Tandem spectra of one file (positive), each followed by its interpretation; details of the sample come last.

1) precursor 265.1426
55.0548 (566) [C4H7+]
69.0347 (270) [C4H5O+]
77.0382 (450) [C6H5+]
79.0536 (373) [C6H7+]
91.0544 (999) [C7H7+]
93.0694 (309) [C7H9+]
105.0696 (964) [C8H9+]
107.0844 (460) [C8H11+]
115.0541 (435) [C9H7+]
117.0715 (333)
119.0846 (615) [C9H11+]
128.0597 (718)
129.0668 (585)
131.0833 (521)
142.0757 (349)
143.0839 (852) [C11H11+]
145.0965 (261)
153.0673 (365)
Result: Composition C15H21O4+; not identified further. Eluted at 5.8 min.

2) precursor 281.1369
59.0618 (676)
67.0551 (387) [C5H7+]
79.0549 (533) [C6H7+]
81.0695 (554) [C6H9+]
91.0555 (713)
93.0688 (485) [C7H9+]
105.0690 (999) [C8H9+]
119.0848 (639) [C9H11+]
123.0437 (396) [C7H7O2+]
129.0689 (436)
131.0835 (744)
135.0828 (473)
143.0847 (850) [C11H11+]
147.0768 (402)
156.0924 (510)
171.1153 (787) [C13H15+]
203.1057 (388) [C13H15O2+ (loss of C2H6O3)]
217.1209 (435) [C14H17O2+ (loss of CH2O2 + H2O)]
Result: C15H21O5+; most likely C15H20O5 as [M+H]+. No structure assigned. Eluted at 5.9 min.
Candidates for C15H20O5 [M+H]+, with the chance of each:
  CC1=C2CCC(C)C3CCC4(C)OOC23C(OC1=O)O4: 14%
  not listed: 86%

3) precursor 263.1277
55.0537 (659) [C4H7+]
67.0534 (366) [C5H7+]
69.0332 (944) [C4H5O+]
77.0401 (469)
79.0554 (749) [C6H7+]
81.0696 (585) [C6H9+]
91.0535 (949) [C7H7+]
105.0688 (999) [C8H9+]
115.0532 (286) [C9H7+]
117.0693 (374) [C9H9+]
121.0595 (268)
128.0598 (649)
129.0670 (772)
131.0831 (394)
141.0672 (481)
142.0758 (436)
143.0842 (683) [C11H11+]
145.0990 (295)
Result: C15H19O4+; most likely C15H18O4 as [M+H]+. No structure assigned. Eluted at 5.9 min.

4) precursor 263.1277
55.0534 (295) [C4H7+]
67.0550 (452) [C5H7+]
69.0326 (654) [C4H5O+]
77.0376 (350) [C6H5+]
79.0550 (863) [C6H7+]
81.0700 (565) [C6H9+]
91.0532 (892) [C7H7+]
105.0700 (999) [C8H9+]
115.0514 (492)
117.0681 (429) [C9H9+]
119.0857 (375) [C9H11+]
128.0614 (496)
129.0695 (532)
131.0848 (322)
141.0692 (395) [C11H9+]
142.0755 (506)
143.0833 (640) [C11H11+]
156.0885 (270)
Result: Composition C15H19O4+; not identified further. Class: Prenol lipids. Eluted at 5.8 min.

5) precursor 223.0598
66.0469 (74)
76.0314 (125)
77.0393 (480) [C6H5+]
78.0472 (999)
79.0530 (126)
81.0339 (80) [C5H5O+]
89.0386 (114) [C7H5+]
105.0334 (399) [C7H5O+]
106.0410 (258)
107.0485 (201) [C7H7O+]
123.0433 (146) [C7H7O2+]
132.0199 (72)
133.0278 (317) [C8H5O2+ (loss of C3H6O3)]
134.0355 (388)
161.0225 (81) [C9H5O3+ (loss of C2H6O2)]
162.0302 (286)
179.0327 (75) [C9H7O4+ (loss of C2H4O)]
207.0274 (70) [C10H7O5+ (loss of CH4)]
Result: [M+H]+ of Isofraxidin (C11H10O5); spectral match. COc1cc2ccc(=O)oc2c(OC)c1O Alternative with the same formula: Fraxidin (COc1cc2ccc(=O)oc2c(O)c1OC). Compound class: Coumarins and derivatives. Eluted at 6.1 min.

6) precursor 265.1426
69.0343 (323) [C4H5O+]
93.0665 (347)
105.0677 (279)
119.0834 (419) [C9H11+]
131.0822 (299)
143.0841 (312) [C11H11+]
147.0794 (390) [C10H11O+]
151.0739 (317) [C9H11O2+]
157.0955 (350)
159.1092 (472)
161.0938 (403) [C11H13O+]
173.0891 (307)
173.1273 (470)
183.1189 (424)
201.1265 (678) [C14H17O+ (loss of CH2O2 + H2O)]
203.1053 (303) [C13H15O2+ (loss of C2H6O2)]
229.1200 (999) [C15H17O2+ (loss of 2 H2O)]
247.1320 (523) [C15H19O3+ (loss of H2O)]
Result: Composition C15H21O4+; not identified further. Eluted at 6.1 min.

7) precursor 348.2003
83.0489 (43) [C5H7O+]
85.0290 (119) [C4H5O2+]
85.0801 (55)
107.0854 (97) [C8H11+]
109.0642 (42) [C7H9O+]
109.1000 (46) [C8H13+]
151.1128 (93)
169.1206 (999) [C10H17O2+]
170.1234 (104)
Result: C16H30NO7+; most likely C16H26O7 as [M+NH4]+. No structure assigned. Eluted at 6.0 min.

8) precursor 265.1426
69.0341 (331) [C4H5O+]
131.0829 (275)
143.0849 (999) [C11H11+]
145.0961 (272)
157.0992 (345) [C12H13+]
159.0786 (284) [C11H11O+]
159.1148 (493) [C12H15+]
161.0946 (566) [C11H13O+]
173.1279 (389)
183.1152 (417) [C14H15+ (loss of CH6O4)]
185.1310 (478) [C14H17+ (loss of CH4O4)]
187.1111 (511) [C13H15O+ (loss of C2H6O3)]
189.0903 (694) [C12H13O2+ (loss of C3H8O2)]
201.1250 (471) [C14H17O+ (loss of CH2O2 + H2O)]
203.1398 (367)
211.1085 (309)
229.1227 (345) [C15H17O2+ (loss of 2 H2O)]
231.1351 (823)
Result: Composition C15H21O4+; not identified further. Eluted at 5.8 min.

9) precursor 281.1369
55.0558 (369)
59.0620 (349)
69.0340 (356) [C4H5O+]
79.0536 (510) [C6H7+]
81.0689 (482) [C6H9+]
91.0543 (999) [C7H7+]
93.0703 (355) [C7H9+]
105.0682 (788) [C8H9+]
117.0678 (452) [C9H9+]
119.0835 (600) [C9H11+]
128.0607 (497)
129.0680 (483)
131.0846 (495)
133.1003 (276)
141.0675 (361)
142.0757 (363)
143.0833 (481) [C11H11+]
156.0911 (440)
Result: C15H21O5+; most likely C15H20O5 as [M+H]+. No structure assigned. Class: Prenol lipids. Eluted at 5.9 min.
Candidates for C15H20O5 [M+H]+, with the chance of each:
  Artemisitene, C=C1C(=O)OC2OC3(C)CCC4C(C)CCC1C24OO3: 18%
  not listed: 82%

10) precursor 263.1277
69.0338 (871) [C4H5O+]
81.0691 (238) [C6H9+]
93.0687 (235) [C7H9+]
105.0677 (322)
109.0631 (367) [C7H9O+]
121.0987 (266)
143.0843 (595) [C11H11+]
157.0964 (350)
159.1122 (260)
161.0928 (365)
175.1102 (999) [C12H15O+ (loss of C3H4O3)]
185.0947 (296) [C13H13O+ (loss of C2H6O3)]
189.0905 (379) [C12H13O2+ (loss of C3H6O2)]
199.1101 (344) [C14H15O+ (loss of CH2O2 + H2O)]
201.1240 (423)
203.1053 (860) [C13H15O2+ (loss of C2H4O2)]
217.1217 (752) [C14H17O2+ (loss of CH2O2)]
229.1208 (351)
Result: Composition C15H19O4+; not identified further. Eluted at 5.8 min.

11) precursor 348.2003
57.0701 (133) [C4H9+]
83.0477 (248) [C5H7O+]
85.0275 (716) [C4H5O2+]
85.0769 (98)
91.0537 (82) [C7H7+]
95.0478 (128) [C6H7O+]
97.0319 (96)
99.0463 (112)
107.0847 (313) [C8H11+]
109.0617 (230)
109.0998 (327) [C8H13+]
111.0419 (95)
113.0578 (220) [C6H9O2+]
125.0957 (150) [C8H13O+]
133.0979 (83)
151.1077 (298)
169.1203 (999) [C10H17O2+]
170.1218 (140)
Result: C16H30NO7+; most likely C16H26O7 as [M+NH4]+. No structure assigned. Eluted at 6.0 min.

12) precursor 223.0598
66.0469 (78)
76.0312 (127)
77.0391 (484) [C6H5+]
78.0472 (999)
79.0529 (138)
81.0337 (83) [C5H5O+]
89.0387 (116) [C7H5+]
105.0335 (378) [C7H5O+]
106.0408 (265)
107.0487 (206) [C7H7O+]
123.0436 (152) [C7H7O2+]
133.0280 (320) [C8H5O2+ (loss of C3H6O3)]
134.0354 (383)
135.0414 (72)
161.0224 (84) [C9H5O3+ (loss of C2H6O2)]
162.0303 (279)
179.0325 (76) [C9H7O4+ (loss of C2H4O)]
207.0278 (74) [C10H7O5+ (loss of CH4)]
Result: [M+H]+, C11H10O5, COc1cc2ccc(=O)oc2c(OC)c1O, Isofraxidin [level 2] Could also be Fraxidin (COc1cc2ccc(=O)oc2c(O)c1OC). Eluted at 5.9 min.

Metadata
Source: Sarcandra hainanensis
Mass spectrometer: 6520B Q-TOF LC/MS
Material: plant extract
Data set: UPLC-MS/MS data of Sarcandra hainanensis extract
